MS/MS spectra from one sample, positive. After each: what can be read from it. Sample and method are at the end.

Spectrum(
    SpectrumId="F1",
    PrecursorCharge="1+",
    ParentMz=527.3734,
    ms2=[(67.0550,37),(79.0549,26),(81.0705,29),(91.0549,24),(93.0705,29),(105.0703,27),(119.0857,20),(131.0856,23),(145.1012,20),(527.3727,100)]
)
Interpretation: The ion is C33H51O5+. (p = 0.97). Collision energy 27.5.
Assigned peaks: m/z 527.3727 C33H51O5+ (precursor); m/z 145.1012 C11H13+; m/z 131.0856 C10H11+; m/z 119.0857 C9H11+; m/z 105.0703 C8H9+; m/z 93.0705 C7H9+; m/z 91.0549 C7H7+; m/z 81.0705 C6H9+; m/z 79.0549 C6H7+; m/z 67.0550 C5H7+

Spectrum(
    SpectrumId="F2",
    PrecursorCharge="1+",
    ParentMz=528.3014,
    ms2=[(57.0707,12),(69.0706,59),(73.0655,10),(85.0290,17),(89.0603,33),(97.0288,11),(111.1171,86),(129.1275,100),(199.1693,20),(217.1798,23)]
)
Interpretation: C23H46NO12+; most likely C23H42O12 as [M+NH4]+. No structure assigned. (p = 0.95). Collision energy 27.5.
Assigned peaks: m/z 217.1798 C12H25O3+; m/z 199.1693 C12H23O2+; m/z 129.1275 C8H17O+; m/z 111.1171 C8H15+; m/z 97.0288 C5H5O2+; m/z 89.0603 C4H9O2+; m/z 85.0290 C4H5O2+; m/z 73.0655 C4H9O+; m/z 69.0706 C5H9+; m/z 57.0707 C4H9+

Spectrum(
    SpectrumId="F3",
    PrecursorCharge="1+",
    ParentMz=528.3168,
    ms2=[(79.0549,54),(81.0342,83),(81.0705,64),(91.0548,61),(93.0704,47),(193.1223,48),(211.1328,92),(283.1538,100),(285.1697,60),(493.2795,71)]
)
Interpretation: C27H46NO9+; most likely C27H42O9 as [M+NH4]+. No structure assigned. (p = 0.93). Collision energy 27.5.
Assigned peaks: m/z 493.2795 C27H41O8+ (loss of H2O + NH3); m/z 285.1697 C15H25O5+; m/z 283.1538 C15H23O5+; m/z 211.1328 C12H19O3+; m/z 193.1223 C12H17O2+; m/z 93.0704 C7H9+; m/z 91.0548 C7H7+; m/z 81.0705 C6H9+; m/z 81.0342 C5H5O+; m/z 79.0549 C6H7+

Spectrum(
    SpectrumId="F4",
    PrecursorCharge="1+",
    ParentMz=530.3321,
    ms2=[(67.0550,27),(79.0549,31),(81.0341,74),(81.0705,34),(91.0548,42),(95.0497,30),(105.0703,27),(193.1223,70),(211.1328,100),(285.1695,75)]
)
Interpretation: C27H48NO9+; most likely C27H44O9 as [M+NH4]+. No structure assigned. (p = 0.97). Collision energy 27.5.
Assigned peaks: m/z 285.1695 C15H25O5+; m/z 211.1328 C12H19O3+; m/z 193.1223 C12H17O2+; m/z 105.0703 C8H9+; m/z 95.0497 C6H7O+; m/z 91.0548 C7H7+; m/z 81.0705 C6H9+; m/z 81.0341 C5H5O+; m/z 79.0549 C6H7+; m/z 67.0550 C5H7+

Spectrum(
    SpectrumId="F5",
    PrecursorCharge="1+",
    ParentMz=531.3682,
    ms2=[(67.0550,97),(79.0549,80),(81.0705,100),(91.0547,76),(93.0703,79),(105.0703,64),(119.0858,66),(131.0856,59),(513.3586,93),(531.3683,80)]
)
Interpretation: The ion is C32H51O6+. (p = 0.96). Collision energy 27.5.
Assigned peaks: m/z 531.3683 C32H51O6+ (precursor); m/z 513.3586 C32H49O5+ (loss of H2O); m/z 131.0856 C10H11+; m/z 119.0858 C9H11+; m/z 105.0703 C8H9+; m/z 93.0703 C7H9+; m/z 91.0547 C7H7+; m/z 81.0705 C6H9+; m/z 79.0549 C6H7+; m/z 67.0550 C5H7+

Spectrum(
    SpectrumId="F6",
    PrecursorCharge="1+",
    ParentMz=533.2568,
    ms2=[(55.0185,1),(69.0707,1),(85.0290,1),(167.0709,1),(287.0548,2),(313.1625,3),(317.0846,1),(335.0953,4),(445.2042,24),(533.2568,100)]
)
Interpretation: C23H42NaO12+; most likely C23H42O12 as [M+Na]+. No structure assigned. (p = 0.95). Collision energy 27.5.
Assigned peaks: m/z 533.2568 C23H42NaO12+ (precursor); m/z 445.2042 C19H34NaO10+ (loss of C4H8O2); m/z 335.0953 C11H20NaO10+ (loss of C12H22O2); m/z 317.0846 C11H18NaO9+; m/z 313.1625 C14H26NaO6+; m/z 167.0709 C9H11O3+; m/z 85.0290 C4H5O2+

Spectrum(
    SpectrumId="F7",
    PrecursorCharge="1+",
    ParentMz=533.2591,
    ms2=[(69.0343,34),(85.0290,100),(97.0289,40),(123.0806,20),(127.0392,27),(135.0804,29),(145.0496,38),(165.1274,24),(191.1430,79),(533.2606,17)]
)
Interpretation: The ion is C25H41O12+. (p = 0.98). Collision energy 27.5.
Assigned peaks: m/z 533.2606 C25H41O12+ (precursor); m/z 191.1430 C13H19O+; m/z 165.1274 C11H17O+; m/z 145.0496 C6H9O4+; m/z 135.0804 C9H11O+; m/z 127.0392 C6H7O3+; m/z 123.0806 C8H11O+; m/z 97.0289 C5H5O2+; m/z 85.0290 C4H5O2+; m/z 69.0343 C4H5O+

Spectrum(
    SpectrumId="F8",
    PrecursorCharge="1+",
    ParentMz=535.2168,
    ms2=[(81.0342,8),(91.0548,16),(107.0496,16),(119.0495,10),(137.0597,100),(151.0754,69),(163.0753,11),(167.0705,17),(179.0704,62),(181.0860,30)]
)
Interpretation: The ion is C27H35O11+. (p = 0.99). Collision energy 27.5.
Assigned peaks: m/z 181.0860 C10H13O3+; m/z 179.0704 C10H11O3+; m/z 167.0705 C9H11O3+; m/z 163.0753 C10H11O2+; m/z 151.0754 C9H11O2+; m/z 137.0597 C8H9O2+; m/z 119.0495 C8H7O+; m/z 107.0496 C7H7O+; m/z 91.0548 C7H7+; m/z 81.0342 C5H5O+

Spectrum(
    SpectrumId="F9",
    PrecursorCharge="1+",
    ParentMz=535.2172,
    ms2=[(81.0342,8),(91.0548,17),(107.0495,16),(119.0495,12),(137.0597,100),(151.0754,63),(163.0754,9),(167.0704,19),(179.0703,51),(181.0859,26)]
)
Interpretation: The ion is C27H35O11+. (p = 0.99). Collision energy 27.5.
Assigned peaks: m/z 181.0859 C10H13O3+; m/z 179.0703 C10H11O3+; m/z 167.0704 C9H11O3+; m/z 163.0754 C10H11O2+; m/z 151.0754 C9H11O2+; m/z 137.0597 C8H9O2+; m/z 119.0495 C8H7O+; m/z 107.0495 C7H7O+; m/z 91.0548 C7H7+; m/z 81.0342 C5H5O+

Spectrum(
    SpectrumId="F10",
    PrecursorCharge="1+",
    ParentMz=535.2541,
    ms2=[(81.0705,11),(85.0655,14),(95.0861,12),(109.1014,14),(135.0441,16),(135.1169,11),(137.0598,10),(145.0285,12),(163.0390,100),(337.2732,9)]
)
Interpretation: The ion is C28H39O10+. (p = 0.99). Collision energy 27.5.
Assigned peaks: m/z 163.0390 C9H7O3+; m/z 145.0285 C9H5O2+; m/z 137.0598 C8H9O2+; m/z 135.1169 C10H15+; m/z 135.0441 C8H7O2+; m/z 109.1014 C8H13+; m/z 95.0861 C7H11+; m/z 85.0655 C5H9O+; m/z 81.0705 C6H9+

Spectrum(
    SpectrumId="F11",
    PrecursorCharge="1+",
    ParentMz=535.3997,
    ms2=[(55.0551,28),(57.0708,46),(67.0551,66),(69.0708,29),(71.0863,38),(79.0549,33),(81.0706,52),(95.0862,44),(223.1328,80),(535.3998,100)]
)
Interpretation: The ion is C32H55O6+. (p = 0.92). Collision energy 27.5.
Assigned peaks: m/z 535.3998 C32H55O6+ (precursor); m/z 223.1328 C13H19O3+; m/z 95.0862 C7H11+; m/z 81.0706 C6H9+; m/z 79.0549 C6H7+; m/z 71.0863 C5H11+; m/z 69.0708 C5H9+; m/z 67.0551 C5H7+; m/z 57.0708 C4H9+; m/z 55.0551 C4H7+

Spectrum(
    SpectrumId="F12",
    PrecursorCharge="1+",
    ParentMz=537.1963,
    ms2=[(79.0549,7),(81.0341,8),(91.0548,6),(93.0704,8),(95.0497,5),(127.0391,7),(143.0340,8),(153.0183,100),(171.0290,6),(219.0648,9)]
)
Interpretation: The ion is C26H33O12+. (p = 0.99). Collision energy 27.5.
Assigned peaks: m/z 219.0648 C12H11O4+; m/z 171.0290 C7H7O5+; m/z 153.0183 C7H5O4+; m/z 143.0340 C6H7O4+; m/z 127.0391 C6H7O3+; m/z 95.0497 C6H7O+; m/z 93.0704 C7H9+; m/z 91.0548 C7H7+; m/z 81.0341 C5H5O+; m/z 79.0549 C6H7+

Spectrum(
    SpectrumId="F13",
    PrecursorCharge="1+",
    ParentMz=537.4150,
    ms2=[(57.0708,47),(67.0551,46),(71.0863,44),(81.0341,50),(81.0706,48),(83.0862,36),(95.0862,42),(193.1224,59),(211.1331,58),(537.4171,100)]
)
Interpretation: The ion is C32H57O6+. Likely class: Glycerolipids. (p = 0.93). Collision energy 27.5.
Assigned peaks: m/z 537.4171 C32H57O6+ (precursor); m/z 211.1331 C12H19O3+; m/z 193.1224 C12H17O2+; m/z 95.0862 C7H11+; m/z 83.0862 C6H11+; m/z 81.0706 C6H9+; m/z 81.0341 C5H5O+; m/z 71.0863 C5H11+; m/z 67.0551 C5H7+; m/z 57.0708 C4H9+

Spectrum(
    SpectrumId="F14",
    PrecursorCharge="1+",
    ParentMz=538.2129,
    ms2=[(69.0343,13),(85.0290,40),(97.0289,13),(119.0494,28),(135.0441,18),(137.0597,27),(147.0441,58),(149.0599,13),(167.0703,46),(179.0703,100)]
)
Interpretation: C22H36NO14+; most likely C22H32O14 as [M+NH4]+. No structure assigned. (p = 0.99). Collision energy 27.5.
Assigned peaks: m/z 179.0703 C10H11O3+; m/z 167.0703 C9H11O3+; m/z 149.0599 C9H9O2+; m/z 147.0441 C9H7O2+; m/z 137.0597 C8H9O2+; m/z 135.0441 C8H7O2+; m/z 119.0494 C8H7O+; m/z 97.0289 C5H5O2+; m/z 85.0290 C4H5O2+; m/z 69.0343 C4H5O+

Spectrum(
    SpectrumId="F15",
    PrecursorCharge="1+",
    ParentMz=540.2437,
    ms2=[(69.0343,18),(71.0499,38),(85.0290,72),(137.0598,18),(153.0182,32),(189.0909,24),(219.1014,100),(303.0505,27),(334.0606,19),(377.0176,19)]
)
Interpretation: C26H38NO11+; most likely C26H34O11 as [M+NH4]+. No structure assigned. (p = 0.99). Collision energy 27.5.
Assigned peaks: m/z 219.1014 C13H15O3+; m/z 189.0909 C12H13O2+; m/z 153.0182 C7H5O4+; m/z 137.0598 C8H9O2+; m/z 85.0290 C4H5O2+; m/z 71.0499 C4H7O+; m/z 69.0343 C4H5O+

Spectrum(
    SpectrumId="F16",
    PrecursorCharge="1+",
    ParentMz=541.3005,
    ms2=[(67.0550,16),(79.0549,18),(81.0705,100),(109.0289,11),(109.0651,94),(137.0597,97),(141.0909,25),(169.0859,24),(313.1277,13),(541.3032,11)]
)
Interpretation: The ion is C28H45O10+. (p = 0.99). Collision energy 27.5.
Assigned peaks: m/z 541.3032 C28H45O10+ (precursor); m/z 313.1277 C15H21O7+; m/z 169.0859 C9H13O3+; m/z 141.0909 C8H13O2+; m/z 137.0597 C8H9O2+; m/z 109.0651 C7H9O+; m/z 109.0289 C6H5O2+; m/z 81.0705 C6H9+; m/z 79.0549 C6H7+; m/z 67.0550 C5H7+

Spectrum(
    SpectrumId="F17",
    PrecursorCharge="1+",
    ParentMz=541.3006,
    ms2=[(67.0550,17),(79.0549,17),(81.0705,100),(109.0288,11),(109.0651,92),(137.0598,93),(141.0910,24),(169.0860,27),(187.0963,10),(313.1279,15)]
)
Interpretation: The ion is C28H45O10+. (p = 0.99). Collision energy 27.5.
Assigned peaks: m/z 313.1279 C15H21O7+; m/z 187.0963 C9H15O4+; m/z 169.0860 C9H13O3+; m/z 141.0910 C8H13O2+; m/z 137.0598 C8H9O2+; m/z 109.0651 C7H9O+; m/z 109.0288 C6H5O2+; m/z 81.0705 C6H9+; m/z 79.0549 C6H7+; m/z 67.0550 C5H7+

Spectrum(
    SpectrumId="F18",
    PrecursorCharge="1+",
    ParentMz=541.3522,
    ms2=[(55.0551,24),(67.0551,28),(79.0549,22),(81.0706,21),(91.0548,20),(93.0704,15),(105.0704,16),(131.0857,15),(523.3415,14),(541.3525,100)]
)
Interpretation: The ion is C33H49O6+. (p = 0.94). Collision energy 27.5.
Assigned peaks: m/z 541.3525 C33H49O6+ (precursor); m/z 523.3415 C33H47O5+ (loss of H2O); m/z 131.0857 C10H11+; m/z 105.0704 C8H9+; m/z 93.0704 C7H9+; m/z 91.0548 C7H7+; m/z 81.0706 C6H9+; m/z 79.0549 C6H7+; m/z 67.0551 C5H7+; m/z 55.0551 C4H7+

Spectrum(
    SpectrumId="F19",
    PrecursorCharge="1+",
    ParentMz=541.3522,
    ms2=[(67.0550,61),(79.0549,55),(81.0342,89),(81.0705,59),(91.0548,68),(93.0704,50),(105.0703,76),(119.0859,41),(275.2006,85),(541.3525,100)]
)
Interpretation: The ion is C33H49O6+. (p = 0.97). Collision energy 27.5.
Assigned peaks: m/z 541.3525 C33H49O6+ (precursor); m/z 275.2006 C18H27O2+; m/z 119.0859 C9H11+; m/z 105.0703 C8H9+; m/z 93.0704 C7H9+; m/z 91.0548 C7H7+; m/z 81.0705 C6H9+; m/z 81.0342 C5H5O+; m/z 79.0549 C6H7+; m/z 67.0550 C5H7+

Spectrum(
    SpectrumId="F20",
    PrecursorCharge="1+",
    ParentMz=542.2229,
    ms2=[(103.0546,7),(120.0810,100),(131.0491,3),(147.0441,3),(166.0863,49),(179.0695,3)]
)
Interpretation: Ion formula probably C25H36NO12+. (p = 0.63). Collision energy 27.5.
Assigned peaks: m/z 166.0863 C9H12NO2+; m/z 120.0810 C8H10N+; m/z 103.0546 C8H7+

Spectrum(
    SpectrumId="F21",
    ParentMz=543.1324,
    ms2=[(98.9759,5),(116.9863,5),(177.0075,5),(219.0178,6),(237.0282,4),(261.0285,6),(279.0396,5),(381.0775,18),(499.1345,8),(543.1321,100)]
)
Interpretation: No confident match or formula. Collision energy 27.5.

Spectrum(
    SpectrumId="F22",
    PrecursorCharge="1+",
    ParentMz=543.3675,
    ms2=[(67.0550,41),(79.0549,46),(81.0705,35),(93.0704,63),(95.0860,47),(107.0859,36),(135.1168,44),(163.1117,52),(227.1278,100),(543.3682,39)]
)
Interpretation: The ion is C33H51O6+. (p = 0.94). Collision energy 27.5.
Assigned peaks: m/z 543.3682 C33H51O6+ (precursor); m/z 227.1278 C12H19O4+; m/z 163.1117 C11H15O+; m/z 135.1168 C10H15+; m/z 107.0859 C8H11+; m/z 95.0860 C7H11+; m/z 93.0704 C7H9+; m/z 81.0705 C6H9+; m/z 79.0549 C6H7+; m/z 67.0550 C5H7+

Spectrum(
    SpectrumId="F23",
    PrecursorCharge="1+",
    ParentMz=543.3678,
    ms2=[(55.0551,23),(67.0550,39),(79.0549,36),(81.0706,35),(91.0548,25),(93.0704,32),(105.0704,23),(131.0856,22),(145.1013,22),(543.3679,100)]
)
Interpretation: The ion is C33H51O6+. (p = 0.98). Collision energy 27.5.
Assigned peaks: m/z 543.3679 C33H51O6+ (precursor); m/z 145.1013 C11H13+; m/z 131.0856 C10H11+; m/z 105.0704 C8H9+; m/z 93.0704 C7H9+; m/z 91.0548 C7H7+; m/z 81.0706 C6H9+; m/z 79.0549 C6H7+; m/z 67.0550 C5H7+; m/z 55.0551 C4H7+

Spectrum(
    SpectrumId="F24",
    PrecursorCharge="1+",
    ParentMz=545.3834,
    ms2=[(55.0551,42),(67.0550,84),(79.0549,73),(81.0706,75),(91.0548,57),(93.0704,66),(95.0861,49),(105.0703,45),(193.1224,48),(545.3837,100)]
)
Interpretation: The ion is C33H53O6+. (p = 0.94). Collision energy 27.5.
Assigned peaks: m/z 545.3837 C33H53O6+ (precursor); m/z 193.1224 C12H17O2+; m/z 105.0703 C8H9+; m/z 95.0861 C7H11+; m/z 93.0704 C7H9+; m/z 91.0548 C7H7+; m/z 81.0706 C6H9+; m/z 79.0549 C6H7+; m/z 67.0550 C5H7+; m/z 55.0551 C4H7+

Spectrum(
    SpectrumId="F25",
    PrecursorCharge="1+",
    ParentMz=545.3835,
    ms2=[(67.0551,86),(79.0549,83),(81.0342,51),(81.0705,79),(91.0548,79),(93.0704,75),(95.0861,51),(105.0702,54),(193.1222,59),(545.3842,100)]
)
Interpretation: The ion is C33H53O6+. (p = 0.94). Collision energy 27.5.
Assigned peaks: m/z 545.3842 C33H53O6+ (precursor); m/z 193.1222 C12H17O2+; m/z 105.0702 C8H9+; m/z 95.0861 C7H11+; m/z 93.0704 C7H9+; m/z 91.0548 C7H7+; m/z 81.0705 C6H9+; m/z 81.0342 C5H5O+; m/z 79.0549 C6H7+; m/z 67.0551 C5H7+

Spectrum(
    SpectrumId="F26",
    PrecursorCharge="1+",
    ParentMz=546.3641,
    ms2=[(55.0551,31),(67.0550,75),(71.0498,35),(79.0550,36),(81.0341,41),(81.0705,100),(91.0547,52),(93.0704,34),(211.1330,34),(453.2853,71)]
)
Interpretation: C28H52NO9+; most likely C28H48O9 as [M+NH4]+. No structure assigned. (p = 0.97). Collision energy 27.5.
Assigned peaks: m/z 453.2853 C25H41O7+ (loss of C3H11NO2); m/z 211.1330 C12H19O3+; m/z 93.0704 C7H9+; m/z 91.0547 C7H7+; m/z 81.0705 C6H9+; m/z 81.0341 C5H5O+; m/z 79.0550 C6H7+; m/z 71.0498 C4H7O+; m/z 67.0550 C5H7+; m/z 55.0551 C4H7+

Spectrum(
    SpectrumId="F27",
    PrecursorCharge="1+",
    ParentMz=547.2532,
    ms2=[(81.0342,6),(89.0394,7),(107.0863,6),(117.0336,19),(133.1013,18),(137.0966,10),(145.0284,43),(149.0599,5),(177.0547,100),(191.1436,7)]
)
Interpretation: The ion is C29H39O10+. (p = 0.98). Collision energy 27.5.
Assigned peaks: m/z 191.1436 C13H19O+; m/z 177.0547 C10H9O3+; m/z 149.0599 C9H9O2+; m/z 145.0284 C9H5O2+; m/z 137.0966 C9H13O+; m/z 133.1013 C10H13+; m/z 117.0336 C8H5O+; m/z 107.0863 C8H11+; m/z 89.0394 C7H5+; m/z 81.0342 C5H5O+

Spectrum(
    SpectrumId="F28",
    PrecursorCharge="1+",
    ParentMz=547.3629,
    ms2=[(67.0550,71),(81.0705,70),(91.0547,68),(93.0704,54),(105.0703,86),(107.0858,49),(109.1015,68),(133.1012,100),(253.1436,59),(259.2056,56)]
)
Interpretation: The ion is C32H51O7+. (p = 0.96). Collision energy 27.5.
Assigned peaks: m/z 259.2056 C18H27O+; m/z 253.1436 C14H21O4+; m/z 133.1012 C10H13+; m/z 109.1015 C8H13+; m/z 107.0858 C8H11+; m/z 105.0703 C8H9+; m/z 93.0704 C7H9+; m/z 91.0547 C7H7+; m/z 81.0705 C6H9+; m/z 67.0550 C5H7+

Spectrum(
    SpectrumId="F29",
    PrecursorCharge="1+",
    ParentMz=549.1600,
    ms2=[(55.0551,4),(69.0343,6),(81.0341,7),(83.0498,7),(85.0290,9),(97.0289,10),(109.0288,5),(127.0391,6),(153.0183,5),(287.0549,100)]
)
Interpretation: The ion is C26H29O13+. Likely class: Flavonoids. (p = 1.00). Collision energy 27.5.
Assigned peaks: m/z 287.0549 C15H11O6+; m/z 153.0183 C7H5O4+; m/z 127.0391 C6H7O3+; m/z 109.0288 C6H5O2+; m/z 97.0289 C5H5O2+; m/z 85.0290 C4H5O2+; m/z 83.0498 C5H7O+; m/z 81.0341 C5H5O+; m/z 69.0343 C4H5O+; m/z 55.0551 C4H7+

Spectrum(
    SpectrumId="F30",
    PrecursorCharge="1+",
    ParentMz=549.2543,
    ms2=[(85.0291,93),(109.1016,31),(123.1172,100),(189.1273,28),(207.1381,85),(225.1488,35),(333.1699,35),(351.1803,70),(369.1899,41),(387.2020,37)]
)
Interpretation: The ion is C25H41O13+. (p = 1.00). Collision energy 27.5.
Assigned peaks: m/z 387.2020 C19H31O8+ (loss of C6H10O5); m/z 351.1803 C19H27O6+ (loss of C6H14O7); m/z 225.1488 C13H21O3+; m/z 207.1381 C13H19O2+; m/z 189.1273 C13H17O+; m/z 123.1172 C9H15+; m/z 109.1016 C8H13+; m/z 85.0291 C4H5O2+

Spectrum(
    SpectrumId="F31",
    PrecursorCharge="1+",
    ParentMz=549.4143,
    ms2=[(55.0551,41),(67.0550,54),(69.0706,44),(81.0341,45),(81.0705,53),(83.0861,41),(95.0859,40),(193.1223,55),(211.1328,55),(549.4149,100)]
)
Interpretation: The ion is C33H57O6+. Likely class: Glycerolipids. (p = 0.98). Collision energy 27.5.
Assigned peaks: m/z 549.4149 C33H57O6+ (precursor); m/z 211.1328 C12H19O3+; m/z 193.1223 C12H17O2+; m/z 95.0859 C7H11+; m/z 83.0861 C6H11+; m/z 81.0705 C6H9+; m/z 81.0341 C5H5O+; m/z 69.0706 C5H9+; m/z 67.0550 C5H7+; m/z 55.0551 C4H7+

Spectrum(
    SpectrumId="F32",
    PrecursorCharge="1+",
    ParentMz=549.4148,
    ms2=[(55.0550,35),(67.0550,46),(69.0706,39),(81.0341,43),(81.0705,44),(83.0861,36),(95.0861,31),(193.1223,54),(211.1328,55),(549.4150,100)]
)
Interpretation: The ion is C33H57O6+. Likely class: Glycerolipids. (p = 0.98). Collision energy 27.5.
Assigned peaks: m/z 549.4150 C33H57O6+ (precursor); m/z 211.1328 C12H19O3+; m/z 193.1223 C12H17O2+; m/z 95.0861 C7H11+; m/z 83.0861 C6H11+; m/z 81.0705 C6H9+; m/z 81.0341 C5H5O+; m/z 69.0706 C5H9+; m/z 67.0550 C5H7+; m/z 55.0550 C4H7+

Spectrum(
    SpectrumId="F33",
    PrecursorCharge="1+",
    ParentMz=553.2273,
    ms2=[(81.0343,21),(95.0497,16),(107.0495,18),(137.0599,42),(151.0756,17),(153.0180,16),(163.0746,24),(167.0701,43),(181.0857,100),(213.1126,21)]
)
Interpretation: The ion is C27H37O12+. (p = 1.00). Collision energy 27.5.
Assigned peaks: m/z 213.1126 C11H17O4+; m/z 181.0857 C10H13O3+; m/z 167.0701 C9H11O3+; m/z 163.0746 C10H11O2+; m/z 153.0180 C7H5O4+; m/z 151.0756 C9H11O2+; m/z 137.0599 C8H9O2+; m/z 107.0495 C7H7O+; m/z 95.0497 C6H7O+; m/z 81.0343 C5H5O+

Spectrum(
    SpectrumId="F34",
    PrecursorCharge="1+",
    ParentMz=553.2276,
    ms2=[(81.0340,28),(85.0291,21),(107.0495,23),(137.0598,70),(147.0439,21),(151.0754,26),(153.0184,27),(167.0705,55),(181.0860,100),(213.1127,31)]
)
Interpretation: The ion is C27H37O12+. (p = 1.00). Collision energy 27.5.
Assigned peaks: m/z 213.1127 C11H17O4+; m/z 181.0860 C10H13O3+; m/z 167.0705 C9H11O3+; m/z 153.0184 C7H5O4+; m/z 151.0754 C9H11O2+; m/z 147.0439 C9H7O2+; m/z 137.0598 C8H9O2+; m/z 107.0495 C7H7O+; m/z 85.0291 C4H5O2+; m/z 81.0340 C5H5O+

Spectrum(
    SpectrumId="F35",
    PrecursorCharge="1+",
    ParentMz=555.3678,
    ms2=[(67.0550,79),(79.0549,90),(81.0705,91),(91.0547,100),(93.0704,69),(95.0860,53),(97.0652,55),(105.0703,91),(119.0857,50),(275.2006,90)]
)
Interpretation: The ion is C34H51O6+. (p = 0.98). Collision energy 27.5.
Assigned peaks: m/z 275.2006 C18H27O2+; m/z 119.0857 C9H11+; m/z 105.0703 C8H9+; m/z 97.0652 C6H9O+; m/z 95.0860 C7H11+; m/z 93.0704 C7H9+; m/z 91.0547 C7H7+; m/z 81.0705 C6H9+; m/z 79.0549 C6H7+; m/z 67.0550 C5H7+

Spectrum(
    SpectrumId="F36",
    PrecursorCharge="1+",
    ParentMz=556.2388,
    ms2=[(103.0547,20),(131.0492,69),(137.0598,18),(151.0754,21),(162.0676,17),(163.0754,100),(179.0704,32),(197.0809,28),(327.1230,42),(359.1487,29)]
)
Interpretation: C26H38NO12+; most likely C26H34O12 as [M+NH4]+. No structure assigned. Likely class: Lignan glycosides. (p = 0.94). Collision energy 27.5.
Assigned peaks: m/z 359.1487 C20H23O6+ (loss of C6H15NO6); m/z 197.0809 C10H13O4+; m/z 179.0704 C10H11O3+; m/z 163.0754 C10H11O2+; m/z 162.0676 C10H10O2+•; m/z 151.0754 C9H11O2+; m/z 137.0598 C8H9O2+; m/z 131.0492 C9H7O+; m/z 103.0547 C8H7+

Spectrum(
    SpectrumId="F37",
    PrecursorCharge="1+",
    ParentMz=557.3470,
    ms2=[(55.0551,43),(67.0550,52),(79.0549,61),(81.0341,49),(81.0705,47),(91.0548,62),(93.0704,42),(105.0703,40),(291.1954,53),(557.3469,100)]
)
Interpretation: The ion is C33H49O7+. (p = 0.93). Collision energy 27.5.
Assigned peaks: m/z 557.3469 C33H49O7+ (precursor); m/z 291.1954 C18H27O3+; m/z 105.0703 C8H9+; m/z 93.0704 C7H9+; m/z 91.0548 C7H7+; m/z 81.0705 C6H9+; m/z 81.0341 C5H5O+; m/z 79.0549 C6H7+; m/z 67.0550 C5H7+; m/z 55.0551 C4H7+

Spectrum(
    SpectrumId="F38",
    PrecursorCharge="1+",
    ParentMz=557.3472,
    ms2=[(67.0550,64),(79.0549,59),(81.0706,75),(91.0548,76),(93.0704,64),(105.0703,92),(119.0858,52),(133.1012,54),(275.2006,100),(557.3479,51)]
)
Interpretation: The ion is C33H49O7+. (p = 0.97). Collision energy 27.5.
Assigned peaks: m/z 557.3479 C33H49O7+ (precursor); m/z 275.2006 C18H27O2+; m/z 133.1012 C10H13+; m/z 119.0858 C9H11+; m/z 105.0703 C8H9+; m/z 93.0704 C7H9+; m/z 91.0548 C7H7+; m/z 81.0706 C6H9+; m/z 79.0549 C6H7+; m/z 67.0550 C5H7+

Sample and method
Organism listed for the study: Triadica sebifera
Instrument: Q Exactive
Data set: Reference metabolome of Triadica sebifera, several tissues, redundant spectra removed
